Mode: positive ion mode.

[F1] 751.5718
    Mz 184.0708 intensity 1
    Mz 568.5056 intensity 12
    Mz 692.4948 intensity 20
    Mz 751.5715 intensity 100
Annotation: Lipid SM 36:2;O2 (C41H81N2O6P, [M+Na]+); chains and positions are not fixed. RT = 370 s.
Annotated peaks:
m/z 751.5715 precursor
m/z 692.4948 C38H72NNaO6P+ (C3H9N lost)

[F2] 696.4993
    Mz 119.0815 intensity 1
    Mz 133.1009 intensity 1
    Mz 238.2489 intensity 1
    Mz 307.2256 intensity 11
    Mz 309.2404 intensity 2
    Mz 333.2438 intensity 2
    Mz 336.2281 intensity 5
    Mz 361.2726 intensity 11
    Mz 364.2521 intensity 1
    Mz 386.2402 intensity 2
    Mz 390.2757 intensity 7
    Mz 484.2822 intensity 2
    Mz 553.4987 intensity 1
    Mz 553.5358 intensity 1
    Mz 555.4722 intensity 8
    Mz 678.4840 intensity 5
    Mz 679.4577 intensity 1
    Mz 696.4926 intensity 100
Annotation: The ion is C39H71NO7P+. Likely class: Glycerophospholipids. RT = 366 s.
Annotated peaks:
m/z 696.4926 precursor
m/z 678.4840 C39H69NO6P+ (H2O lost)
m/z 555.4722 C37H63O3+
m/z 553.4987 C38H65O2+
m/z 484.2822 C25H43NO6P+
m/z 390.2757 C20H41NO4P+
m/z 361.2726 C23H37O3+
m/z 336.2281 C16H35NO4P+
m/z 309.2404 C19H33O3+
m/z 307.2256 C19H31O3+
m/z 133.1009 C10H13+

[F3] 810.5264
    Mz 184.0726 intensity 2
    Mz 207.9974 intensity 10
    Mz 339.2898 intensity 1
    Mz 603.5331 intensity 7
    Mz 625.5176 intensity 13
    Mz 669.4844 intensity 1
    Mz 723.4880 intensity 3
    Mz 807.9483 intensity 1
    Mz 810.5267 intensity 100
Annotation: Level 3: PS 38:5 | C44H76NO10P | [M+H]+. RT = 364 s.
Annotated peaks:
m/z 810.5267 precursor
m/z 669.4844 C38H70O7P+
m/z 603.5331 C39H71O4+
m/z 339.2898 C21H39O3+

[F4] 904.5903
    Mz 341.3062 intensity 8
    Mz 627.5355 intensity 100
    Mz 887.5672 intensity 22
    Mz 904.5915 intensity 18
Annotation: The ion is C47H87NO13P+. Likely class: Glycerophospholipids. RT = 352 s.
Annotated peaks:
m/z 904.5915 precursor
m/z 887.5672 C47H84O13P+ (NH3 lost)

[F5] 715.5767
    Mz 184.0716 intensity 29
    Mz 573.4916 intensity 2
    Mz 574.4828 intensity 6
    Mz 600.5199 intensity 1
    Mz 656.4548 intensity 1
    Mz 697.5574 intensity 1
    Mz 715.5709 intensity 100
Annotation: Level 3: SM 35:2;O2 | C40H79N2O6P | [M+H]+. Sum composition; the individual chains are not resolved. RT = 348 s.
Annotated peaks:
m/z 715.5709 precursor
m/z 184.0716 C5H15NO4P+

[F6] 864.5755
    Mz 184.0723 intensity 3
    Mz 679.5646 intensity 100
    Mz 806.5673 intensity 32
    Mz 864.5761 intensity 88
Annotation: Lipid: PS 42:6 (C48H82NO10P, [M+H]+). Sum composition; the individual chains are not resolved. RT = 365 s.
Annotated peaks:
m/z 864.5761 precursor
m/z 806.5673 C46H81NO8P+ (C2H2O2 lost)

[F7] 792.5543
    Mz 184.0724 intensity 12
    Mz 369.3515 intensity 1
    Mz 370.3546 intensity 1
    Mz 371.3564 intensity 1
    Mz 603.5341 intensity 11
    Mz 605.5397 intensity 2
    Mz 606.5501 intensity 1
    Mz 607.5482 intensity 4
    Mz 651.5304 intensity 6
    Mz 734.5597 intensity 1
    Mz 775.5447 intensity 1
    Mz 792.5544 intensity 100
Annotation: Precursor ion composition C45H79NO8P+; no structure assigned. RT = 357 s.
Annotated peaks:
m/z 792.5544 precursor
m/z 775.5447 C45H78NO7P+•
m/z 603.5341 C39H71O4+
m/z 369.3515 C27H45+
m/z 184.0724 C5H15NO4P+

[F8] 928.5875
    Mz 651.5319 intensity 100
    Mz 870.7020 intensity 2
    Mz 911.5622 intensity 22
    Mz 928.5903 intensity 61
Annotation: Level 3: PI 40:6 | C49H83O13P | [M+NH4]+. RT = 350 s.
Annotated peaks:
m/z 928.5903 precursor
m/z 911.5622 C49H84O13P+ (NH3 lost)

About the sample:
Species: Mus musculus
Treatment: high-fat diet plus streptozotocin
Material: sciatic nerve
Strain: C57BL/6
Time: 24 weeks of age
Study: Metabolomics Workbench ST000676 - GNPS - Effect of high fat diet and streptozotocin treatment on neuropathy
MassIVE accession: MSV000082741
